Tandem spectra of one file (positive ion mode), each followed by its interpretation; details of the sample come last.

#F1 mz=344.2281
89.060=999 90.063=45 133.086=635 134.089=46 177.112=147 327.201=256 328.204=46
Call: heptaethylene glycol, OCCOCCOCCOCCOCCOCCOCCO; C14H30O8, [M+NH4]+. No standard was run. Class: Organooxygen compounds. Confidence 0.96. RT 1.7 min.
Peaks:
327.201 C14H31O8+ (NH3 lost)
177.112 C8H17O4+
89.060 C4H9O2+
Structure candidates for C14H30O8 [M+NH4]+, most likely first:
heptaethylene glycol, OCCOCCOCCOCCOCCOCCOCCO: 96%
none of these: 4%

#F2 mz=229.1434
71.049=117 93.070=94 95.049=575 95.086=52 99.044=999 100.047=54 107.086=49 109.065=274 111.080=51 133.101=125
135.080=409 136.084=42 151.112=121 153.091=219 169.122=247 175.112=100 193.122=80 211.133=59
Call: Ion formula C12H21O4+; adduct and structure open. May be an in-source fragment. Confidence 1.00. RT 1.7 min.
Peaks:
211.133 C12H19O3+ (H2O lost)
193.122 C12H17O2+ (2 H2O lost)
175.112 C12H15O+ (3 H2O lost)
169.122 C10H17O2+ (C2H4O2 lost)
153.091 C9H13O2+ (C3H8O2 lost)
151.112 C10H15O+ (C2H6O3 lost)
111.080 C7H11O+
109.065 C7H9O+
107.086 C8H11+
99.044 C5H7O2+
95.086 C7H11+
95.049 C6H7O+
93.070 C7H9+
71.049 C4H7O+

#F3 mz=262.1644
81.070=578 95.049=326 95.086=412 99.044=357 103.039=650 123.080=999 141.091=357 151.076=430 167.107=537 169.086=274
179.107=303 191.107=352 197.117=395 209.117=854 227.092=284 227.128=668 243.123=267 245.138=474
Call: C12H24NO5+; most likely C12H20O5 as [M+NH4]+. No structure assigned. Confidence 0.96. RT 1.7 min.
Peaks:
245.138 C12H21O5+ (NH3 lost)
227.128 C12H19O4+ (H2O + NH3 lost)
209.117 C12H17O3+ (2 H2O + NH3 lost)
197.117 C11H17O3+ (CH7NO2 lost)
191.107 C12H15O2+ (H9NO3 lost)
179.107 C11H15O2+ (CH9NO3 lost)
169.086 C9H13O3+ (C3H11NO2 lost)
167.107 C10H15O2+ (C2H9NO3 lost)
151.076 C9H11O2+
141.091 C8H13O2+
103.039 C4H7O3+
99.044 C5H7O2+
95.086 C7H11+
95.049 C6H7O+
81.070 C6H9+

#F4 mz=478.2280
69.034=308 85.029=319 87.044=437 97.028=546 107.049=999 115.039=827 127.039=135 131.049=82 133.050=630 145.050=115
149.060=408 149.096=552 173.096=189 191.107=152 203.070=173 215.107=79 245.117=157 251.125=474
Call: Level 2: C21H32O11 | [M+NH4]+ | c1(CCC(C)OC2OC(COC3OCC(O)(CO)C3O)C(O)C(O)C2O)ccc(O)cc1 Regioisomers cannot be ruled out by MS2. RT 1.7 min.
Peaks:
245.117 C15H17O3+
215.107 C14H15O2+
203.070 C12H11O3+
191.107 C12H15O2+
173.096 C12H13O+
149.060 C9H9O2+
145.050 C6H9O4+
133.050 C5H9O4+
131.049 C9H7O+
127.039 C6H7O3+
115.039 C5H7O3+
107.049 C7H7O+
97.028 C5H5O2+
87.044 C4H7O2+
85.029 C4H5O2+
69.034 C4H5O+

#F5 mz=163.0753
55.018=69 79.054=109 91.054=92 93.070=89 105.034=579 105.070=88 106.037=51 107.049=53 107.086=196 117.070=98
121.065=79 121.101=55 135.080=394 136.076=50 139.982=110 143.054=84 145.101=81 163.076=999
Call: Ion formula C10H11O2+; adduct and structure open. Confidence 1.00. RT 1.7 min.
Peaks:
163.076 precursor
121.065 C8H9O+ (C2H2O lost)
117.070 C9H9+ (CH2O2 lost)
107.086 C8H11+ (C2O2 lost)
107.049 C7H7O+ (C3H4O lost)
105.070 C8H9+ (C2H2O2 lost)
105.034 C7H5O+ (C3H6O lost)
93.070 C7H9+ (C3H2O2 lost)
91.054 C7H7+ (C3H4O2 lost)
79.054 C6H7+ (C4H4O2 lost)
55.018 C3H3O+

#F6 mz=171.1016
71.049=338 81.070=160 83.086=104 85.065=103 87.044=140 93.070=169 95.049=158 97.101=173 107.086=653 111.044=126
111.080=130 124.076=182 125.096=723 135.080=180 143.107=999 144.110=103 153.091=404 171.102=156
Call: Ion formula C9H15O3+; adduct and structure open. Confidence 1.00. RT 1.7 min.
Peaks:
171.102 precursor
153.091 C9H13O2+ (H2O lost)
143.107 C8H15O2+ (CO lost)
111.080 C7H11O+ (C2H4O2 lost)
111.044 C6H7O2+ (C3H8O lost)
107.086 C8H11+ (CH2O2 + H2O lost)
97.101 C7H13+ (C2H2O3 lost)
95.049 C6H7O+ (C3H8O2 lost)
93.070 C7H9+ (C2H6O3 lost)
87.044 C4H7O2+ (C5H8O lost)
85.065 C5H9O+ (C4H6O2 lost)
83.086 C6H11+ (C3H4O3 lost)
81.070 C6H9+ (C3H6O3 lost)
71.049 C4H7O+

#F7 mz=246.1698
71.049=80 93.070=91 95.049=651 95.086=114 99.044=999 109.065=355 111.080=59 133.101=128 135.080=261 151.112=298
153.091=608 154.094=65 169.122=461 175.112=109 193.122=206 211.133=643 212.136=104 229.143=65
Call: C12H24NO4+; most likely C12H20O4 as [M+NH4]+. No structure assigned. Confidence 0.97. RT 1.7 min.
Peaks:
229.143 C12H21O4+ (NH3 lost)
211.133 C12H19O3+ (H2O + NH3 lost)
193.122 C12H17O2+ (2 H2O + NH3 lost)
175.112 C12H15O+ (H9NO3 lost)
169.122 C10H17O2+ (C2H7NO2 lost)
153.091 C9H13O2+ (C3H11NO2 lost)
151.112 C10H15O+ (C2H9NO3 lost)
111.080 C7H11O+
109.065 C7H9O+
99.044 C5H7O2+
95.086 C7H11+
95.049 C6H7O+
93.070 C7H9+
71.049 C4H7O+
Structure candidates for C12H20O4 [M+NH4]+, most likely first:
CC(=O)CCC(=O)CCCCCCC(=O)O (in silico): 11%
none of these: 89%

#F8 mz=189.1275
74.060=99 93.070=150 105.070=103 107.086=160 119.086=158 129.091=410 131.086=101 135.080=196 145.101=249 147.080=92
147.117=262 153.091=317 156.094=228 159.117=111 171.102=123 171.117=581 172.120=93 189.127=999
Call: Ion formula C13H17O+; adduct and structure open. Confidence 0.99. RT 1.7 min.
Peaks:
189.127 precursor
171.117 C13H15+ (H2O lost)
159.117 C12H15+ (CH2O lost)
156.094 C12H12+•
147.117 C11H15+ (C2H2O lost)
147.080 C10H11O+ (C3H6 lost)
145.101 C11H13+ (C2H4O lost)
131.086 C10H11+ (C3H6O lost)
119.086 C9H11+ (C4H6O lost)
107.086 C8H11+ (C5H6O lost)
105.070 C8H9+ (C5H8O lost)
93.070 C7H9+ (C6H8O lost)

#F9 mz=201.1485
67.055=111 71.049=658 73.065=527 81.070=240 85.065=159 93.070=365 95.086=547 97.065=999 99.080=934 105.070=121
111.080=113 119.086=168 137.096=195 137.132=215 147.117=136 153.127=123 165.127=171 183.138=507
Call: C11H21O3+; most likely C11H20O3 as [M+H]+. No structure assigned. Confidence 0.87. RT 1.7 min.
Peaks:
183.138 C11H19O2+ (H2O lost)
165.127 C11H17O+ (2 H2O lost)
153.127 C10H17O+ (CH4O2 lost)
147.117 C11H15+ (3 H2O lost)
137.132 C10H17+ (CH2O2 + H2O lost)
137.096 C9H13O+ (C2H8O2 lost)
119.086 C9H11+ (C2H10O3 lost)
111.080 C7H11O+ (C4H10O2 lost)
105.070 C8H9+ (C3H12O3 lost)
99.080 C6H11O+
97.065 C6H9O+
95.086 C7H11+
93.070 C7H9+
85.065 C5H9O+
81.070 C6H9+
73.065 C4H9O+
71.049 C4H7O+
67.055 C5H7+

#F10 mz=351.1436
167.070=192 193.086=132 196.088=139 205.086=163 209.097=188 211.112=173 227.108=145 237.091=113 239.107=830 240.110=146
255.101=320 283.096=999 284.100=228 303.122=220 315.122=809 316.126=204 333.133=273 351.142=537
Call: Precursor ion composition C18H23O7+; no structure assigned. RT 1.7 min.
Peaks:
351.142 precursor
333.133 C18H21O6+ (H2O lost)
315.122 C18H19O5+ (2 H2O lost)
303.122 C17H19O5+ (CH4O2 lost)
283.096 C17H15O4+ (CH8O3 lost)
255.101 C16H15O3+ (C2H8O4 lost)
239.107 C16H15O2+
237.091 C16H13O2+
227.108 C15H15O2+
211.112 C15H15O+
209.097 C15H13O+
205.086 C12H13O3+
196.088 C14H12O+•
193.086 C11H13O3+
167.070 C9H11O3+

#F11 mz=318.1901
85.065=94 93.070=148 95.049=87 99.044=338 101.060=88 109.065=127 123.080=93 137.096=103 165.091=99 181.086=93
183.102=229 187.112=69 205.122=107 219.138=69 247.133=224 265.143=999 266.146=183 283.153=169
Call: C15H28NO6+; most likely C15H24O6 as [M+NH4]+. No structure assigned. Confidence 0.97. RT 1.7 min.
Peaks:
283.153 C15H23O5+ (H2O + NH3 lost)
265.143 C15H21O4+ (2 H2O + NH3 lost)
247.133 C15H19O3+ (H9NO3 lost)
219.138 C14H19O2+ (CH9NO4 lost)
205.122 C13H17O2+
187.112 C13H15O+
183.102 C10H15O3+
165.091 C10H13O2+
137.096 C9H13O+
109.065 C7H9O+
101.060 C5H9O2+
99.044 C5H7O2+
95.049 C6H7O+
93.070 C7H9+
85.065 C5H9O+

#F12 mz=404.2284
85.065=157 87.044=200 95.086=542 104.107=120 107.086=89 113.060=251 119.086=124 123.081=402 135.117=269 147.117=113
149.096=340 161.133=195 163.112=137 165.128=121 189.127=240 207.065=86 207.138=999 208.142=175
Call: C19H34NO8+; most likely C19H30O8 as [M+NH4]+. No structure assigned. Confidence 0.96. RT 1.7 min.
Peaks:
207.138 C13H19O2+
207.065 C11H11O4+
189.127 C13H17O+
165.128 C11H17O+
163.112 C11H15O+
161.133 C12H17+
147.117 C11H15+
135.117 C10H15+
119.086 C9H11+
113.060 C6H9O2+
107.086 C8H11+
95.086 C7H11+
87.044 C4H7O2+
85.065 C5H9O+

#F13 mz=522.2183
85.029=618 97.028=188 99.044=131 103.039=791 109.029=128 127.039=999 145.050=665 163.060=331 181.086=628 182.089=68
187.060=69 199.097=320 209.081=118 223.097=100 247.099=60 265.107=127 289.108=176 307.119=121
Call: C22H36NO13+; most likely C22H32O13 as [M+NH4]+. No structure assigned. Confidence 0.99. RT 1.8 min.
Peaks:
265.107 C14H17O5+
223.097 C12H15O4+
209.081 C11H13O4+
199.097 C10H15O4+
187.060 C8H11O5+
181.086 C10H13O3+
163.060 C6H11O5+
145.050 C6H9O4+
127.039 C6H7O3+
109.029 C6H5O2+
103.039 C4H7O3+
99.044 C5H7O2+
97.028 C5H5O2+
85.029 C4H5O2+

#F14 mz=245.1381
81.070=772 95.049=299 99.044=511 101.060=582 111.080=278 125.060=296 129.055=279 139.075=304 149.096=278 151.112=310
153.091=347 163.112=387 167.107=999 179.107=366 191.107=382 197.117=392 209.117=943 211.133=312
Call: Ion formula C12H21O5+; adduct and structure open. Confidence 1.00. RT 1.8 min.
Peaks:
209.117 C12H17O3+ (2 H2O lost)
197.117 C11H17O3+ (CH4O2 lost)
191.107 C12H15O2+ (3 H2O lost)
179.107 C11H15O2+ (CH6O3 lost)
167.107 C10H15O2+ (C2H6O3 lost)
163.112 C11H15O+ (CH6O4 lost)
153.091 C9H13O2+ (C3H8O3 lost)
151.112 C10H15O+ (C2H6O4 lost)
139.075 C8H11O2+
129.055 C6H9O3+
125.060 C7H9O2+
111.080 C7H11O+
101.060 C5H9O2+
99.044 C5H7O2+
95.049 C6H7O+
81.070 C6H9+

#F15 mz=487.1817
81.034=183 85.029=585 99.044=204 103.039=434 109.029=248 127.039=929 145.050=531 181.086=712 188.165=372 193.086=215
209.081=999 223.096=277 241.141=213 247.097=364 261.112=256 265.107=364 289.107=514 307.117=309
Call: Ion formula C22H31O12+; adduct and structure open. Confidence 0.98. RT 1.8 min.
Peaks:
307.117 C16H19O6+
289.107 C16H17O5+
265.107 C14H17O5+
261.112 C15H17O4+
247.097 C14H15O4+
223.096 C12H15O4+
209.081 C11H13O4+
193.086 C11H13O3+
181.086 C10H13O3+
145.050 C6H9O4+
127.039 C6H7O3+
109.029 C6H5O2+
103.039 C4H7O3+
99.044 C5H7O2+
85.029 C4H5O2+
81.034 C5H5O+

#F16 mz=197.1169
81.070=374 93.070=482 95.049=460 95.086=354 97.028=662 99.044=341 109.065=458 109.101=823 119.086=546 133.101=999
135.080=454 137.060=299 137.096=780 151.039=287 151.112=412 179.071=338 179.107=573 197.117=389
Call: Ion formula C11H17O3+; adduct and structure open. Confidence 1.00. Co-elutes with F14, which gives this ion as a fragment: possibly formed in the source. RT 1.8 min.
Peaks:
197.117 precursor
179.107 C11H15O2+ (H2O lost)
151.112 C10H15O+ (CH2O2 lost)
137.096 C9H13O+ (C2H4O2 lost)
137.060 C8H9O2+ (C3H8O lost)
119.086 C9H11+ (C2H6O3 lost)
109.101 C8H13+ (C3H4O3 lost)
109.065 C7H9O+ (C4H8O2 lost)
99.044 C5H7O2+ (C6H10O lost)
97.028 C5H5O2+
95.086 C7H11+
95.049 C6H7O+
93.070 C7H9+
81.070 C6H9+

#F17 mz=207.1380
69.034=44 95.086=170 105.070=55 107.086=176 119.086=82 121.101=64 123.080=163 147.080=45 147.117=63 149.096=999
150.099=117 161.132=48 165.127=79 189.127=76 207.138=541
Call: Ion formula C13H19O2+; adduct and structure open. Confidence 1.00. RT 1.8 min.
Peaks:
207.138 precursor
189.127 C13H17O+ (H2O lost)
165.127 C11H17O+ (C2H2O lost)
161.132 C12H17+ (CH2O2 lost)
147.117 C11H15+ (C2H4O2 lost)
147.080 C10H11O+ (C3H8O lost)
119.086 C9H11+ (C4H8O2 lost)
107.086 C8H11+
105.070 C8H9+
95.086 C7H11+
69.034 C4H5O+

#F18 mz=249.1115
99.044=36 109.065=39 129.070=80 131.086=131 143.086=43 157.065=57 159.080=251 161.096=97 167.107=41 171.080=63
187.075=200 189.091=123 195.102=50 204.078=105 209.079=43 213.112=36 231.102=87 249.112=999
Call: Ion formula C14H17O4+; adduct and structure open. Confidence 1.00. RT 1.8 min.
Peaks:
249.112 precursor
231.102 C14H15O3+ (H2O lost)
204.078 C12H12O3+•
195.102 C11H15O3+ (C3H2O lost)
189.091 C12H13O2+ (C2H4O2 lost)
187.075 C12H11O2+ (C2H6O2 lost)
171.080 C12H11O+ (C2H6O3 lost)
167.107 C10H15O2+ (C4H2O2 lost)
161.096 C11H13O+ (C3H4O3 lost)
159.080 C11H11O+ (C3H6O3 lost)
157.065 C11H9O+ (C3H8O3 lost)
143.086 C11H11+
131.086 C10H11+
129.070 C10H9+
109.065 C7H9O+
99.044 C5H7O2+

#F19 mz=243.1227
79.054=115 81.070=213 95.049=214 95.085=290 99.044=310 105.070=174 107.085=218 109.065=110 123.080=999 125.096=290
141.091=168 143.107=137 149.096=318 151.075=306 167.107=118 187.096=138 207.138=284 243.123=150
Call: Ion formula C12H19O5+; adduct and structure open. Confidence 0.99. RT 1.8 min.
Peaks:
243.123 precursor
187.096 C9H15O4+ (C3H4O lost)
167.107 C10H15O2+ (C2H4O3 lost)
151.075 C9H11O2+ (C3H8O3 lost)
143.107 C8H15O2+
141.091 C8H13O2+
109.065 C7H9O+
107.085 C8H11+
105.070 C8H9+
99.044 C5H7O2+
95.085 C7H11+
95.049 C6H7O+
81.070 C6H9+
79.054 C6H7+

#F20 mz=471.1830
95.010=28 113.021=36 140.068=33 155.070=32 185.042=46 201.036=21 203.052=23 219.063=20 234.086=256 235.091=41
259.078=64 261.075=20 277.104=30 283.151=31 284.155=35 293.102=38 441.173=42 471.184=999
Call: C20H32NaO11+; most likely C20H32O11 as [M+Na]+. No structure assigned. Confidence 0.95. RT 1.8 min.
Peaks:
471.184 precursor
441.173 C19H30NaO10+ (CH2O lost)
283.151 C13H24NaO5+
277.104 C13H18NaO5+
261.075 C12H14NaO5+
259.078 C9H16NaO7+
234.086 C11H15NaO4+•
219.063 C10H12NaO4+
203.052 C6H12NaO6+
201.036 C6H10NaO6+
185.042 C6H10NaO5+
155.070 C8H11O3+
113.021 C3H6NaO3+
95.010 C3H4NaO2+
Structure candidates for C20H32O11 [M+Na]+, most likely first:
COc1cc(CCCO)cc(OC)c1OC(CO)COC1OC(CO)C(O)C(O)C1O (in silico): 19%
COc1cc(OC(CO)COC2OC(CO)C(O)C(O)C2O)c(OC)cc1CCCO: 13%
none of these: 68%

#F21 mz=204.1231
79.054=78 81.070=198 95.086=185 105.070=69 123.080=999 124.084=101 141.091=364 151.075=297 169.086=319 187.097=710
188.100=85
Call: Ion formula C9H18NO4+; adduct and structure open. Confidence 1.00. RT 1.8 min.
Peaks:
187.097 C9H15O4+ (NH3 lost)
169.086 C9H13O3+ (H2O + NH3 lost)
151.075 C9H11O2+ (2 H2O + NH3 lost)
141.091 C8H13O2+ (CH5NO2 lost)
105.070 C8H9+ (CH9NO4 lost)
95.086 C7H11+
81.070 C6H9+
79.054 C6H7+

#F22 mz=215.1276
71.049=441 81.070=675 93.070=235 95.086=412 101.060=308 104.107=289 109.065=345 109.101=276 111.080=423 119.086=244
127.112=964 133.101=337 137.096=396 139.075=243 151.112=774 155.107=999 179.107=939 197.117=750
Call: Ion formula C11H19O4+; adduct and structure open. Confidence 1.00. RT 1.8 min.
Peaks:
197.117 C11H17O3+ (H2O lost)
179.107 C11H15O2+ (2 H2O lost)
155.107 C9H15O2+ (C2H4O2 lost)
151.112 C10H15O+ (CH2O2 + H2O lost)
139.075 C8H11O2+ (C3H8O2 lost)
137.096 C9H13O+ (C2H6O3 lost)
127.112 C8H15O+ (C3H4O3 lost)
119.086 C9H11+ (C2H8O4 lost)
111.080 C7H11O+
109.101 C8H13+
109.065 C7H9O+
101.060 C5H9O2+
95.086 C7H11+
93.070 C7H9+
81.070 C6H9+
71.049 C4H7O+

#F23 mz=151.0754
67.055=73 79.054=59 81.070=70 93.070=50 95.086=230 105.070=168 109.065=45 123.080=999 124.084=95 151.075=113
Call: Ion formula C9H11O2+; adduct and structure open. Confidence 1.00. RT 1.8 min.
Peaks:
151.075 precursor
109.065 C7H9O+ (C2H2O lost)
105.070 C8H9+ (CH2O2 lost)
95.086 C7H11+ (C2O2 lost)
93.070 C7H9+ (C2H2O2 lost)
81.070 C6H9+ (C3H2O2 lost)
79.054 C6H7+ (C3H4O2 lost)
67.055 C5H7+ (C4H4O2 lost)

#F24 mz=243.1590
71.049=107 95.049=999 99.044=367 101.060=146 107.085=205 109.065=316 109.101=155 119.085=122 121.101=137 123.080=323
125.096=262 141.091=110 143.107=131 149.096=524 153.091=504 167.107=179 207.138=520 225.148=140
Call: Ion formula C13H23O4+; adduct and structure open. Confidence 1.00. RT 1.8 min.
Peaks:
225.148 C13H21O3+ (H2O lost)
207.138 C13H19O2+ (2 H2O lost)
167.107 C10H15O2+ (C3H8O2 lost)
153.091 C9H13O2+ (C4H10O2 lost)
143.107 C8H15O2+
141.091 C8H13O2+
119.085 C9H11+
109.101 C8H13+
109.065 C7H9O+
107.085 C8H11+
101.060 C5H9O2+
99.044 C5H7O2+
95.049 C6H7O+
71.049 C4H7O+

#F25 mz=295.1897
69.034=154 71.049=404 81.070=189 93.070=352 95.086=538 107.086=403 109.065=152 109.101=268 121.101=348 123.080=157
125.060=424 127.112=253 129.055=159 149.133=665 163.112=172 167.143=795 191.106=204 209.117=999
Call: C17H27O4+; most likely C17H26O4 as [M+H]+. No structure assigned. Confidence 0.74. RT 1.8 min.
Peaks:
209.117 C12H17O3+ (C5H10O lost)
191.106 C12H15O2+
167.143 C11H19O+
163.112 C11H15O+
149.133 C11H17+
129.055 C6H9O3+
127.112 C8H15O+
125.060 C7H9O2+
109.101 C8H13+
109.065 C7H9O+
107.086 C8H11+
95.086 C7H11+
93.070 C7H9+
81.070 C6H9+
71.049 C4H7O+
69.034 C4H5O+

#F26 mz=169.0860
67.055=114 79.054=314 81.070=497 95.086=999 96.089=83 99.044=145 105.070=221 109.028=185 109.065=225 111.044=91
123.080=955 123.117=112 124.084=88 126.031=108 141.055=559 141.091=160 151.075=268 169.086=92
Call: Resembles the [M+H]+ spectrum of Terrein (CCCC1CC(=O)C(=O)C1=O, m/z 155.0703); the precursor differs by +CH2. Formula C9H12O3, [M+H]+. The scaffold is a hypothesis. Possibly an in-source product of F21. RT 1.8 min.
Peaks:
169.086 precursor
151.075 C9H11O2+ (H2O lost)
141.091 C8H13O2+ (CO lost)
111.044 C6H7O2+ (C3H6O lost)
109.065 C7H9O+ (C2H4O2 lost)
109.028 C6H5O2+ (C3H8O lost)
105.070 C8H9+ (CH2O2 + H2O lost)
99.044 C5H7O2+ (C4H6O lost)
95.086 C7H11+ (C2H2O3 lost)
81.070 C6H9+ (C3H4O3 lost)
79.054 C6H7+ (C3H6O3 lost)
67.055 C5H7+

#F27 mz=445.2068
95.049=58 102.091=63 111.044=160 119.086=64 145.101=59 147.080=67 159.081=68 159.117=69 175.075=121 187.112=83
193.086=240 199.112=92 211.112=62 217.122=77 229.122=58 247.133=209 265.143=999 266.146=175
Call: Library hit: CC(C=CC1(O)C2(C)COC1(C)CC(OC1OC(CO)C(O)C(O)C1O)C2)=CC(=O)O; C21H32O10; [M+H]+. Stereochemistry is not determined. Belongs to Lipids and lipid-like molecules > Prenol lipids. RT 1.8 min.
Peaks:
265.143 C15H21O4+
247.133 C15H19O3+
229.122 C15H17O2+
217.122 C14H17O2+
211.112 C15H15O+
199.112 C14H15O+
193.086 C11H13O3+
187.112 C13H15O+
175.075 C11H11O2+
159.117 C12H15+
159.081 C11H11O+
147.080 C10H11O+
145.101 C11H13+
119.086 C9H11+
111.044 C6H7O2+
95.049 C6H7O+

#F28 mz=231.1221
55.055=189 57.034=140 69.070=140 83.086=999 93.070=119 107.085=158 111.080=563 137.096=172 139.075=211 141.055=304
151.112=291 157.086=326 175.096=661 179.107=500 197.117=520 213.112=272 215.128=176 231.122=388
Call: C11H19O5+; most likely C11H18O5 as [M+H]+. No structure assigned. Confidence 0.79. RT 1.8 min.
Peaks:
231.122 precursor
213.112 C11H17O4+ (H2O lost)
175.096 C8H15O4+ (C3H4O lost)
157.086 C8H13O3+ (C3H6O2 lost)
151.112 C10H15O+ (CH4O4 lost)
141.055 C7H9O3+ (C4H10O2 lost)
139.075 C8H11O2+ (C3H8O3 lost)
137.096 C9H13O+ (C2H6O4 lost)
111.080 C7H11O+
107.085 C8H11+
93.070 C7H9+
83.086 C6H11+
69.070 C5H9+
57.034 C3H5O+
55.055 C4H7+
Structure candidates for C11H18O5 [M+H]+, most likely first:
8-(oxiran-2-ylmethoxy)-8-oxooctanoic acid, O=C(O)CCCCCCC(=O)OCC1CO1: 12%
none of these: 88%

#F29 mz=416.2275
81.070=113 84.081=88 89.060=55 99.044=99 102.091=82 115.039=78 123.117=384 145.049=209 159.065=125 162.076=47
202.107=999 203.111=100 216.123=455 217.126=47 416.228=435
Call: C20H34NO8+; most likely C20H33NO8 as [M+H]+. No structure assigned. Confidence 0.96. RT 1.9 min.
Peaks:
416.228 precursor
216.123 C10H18NO4+
202.107 C9H16NO4+
162.076 C6H12NO4+
159.065 C7H11O4+
145.049 C6H9O4+
123.117 C9H15+
115.039 C5H7O3+
102.091 C5H12NO+
99.044 C5H7O2+
89.060 C4H9O2+
84.081 C5H10N+
81.070 C6H9+

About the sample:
Source: Homo sapiens
Acquired on: Q Exactive
Sample: time: day 1; method: C18 reverse phase, positive ESI, Q Exactive; material: oral cavity swab; extract: ethanol-water (9:1)
Keywords: SEED, untargeted metabolomics, fecal
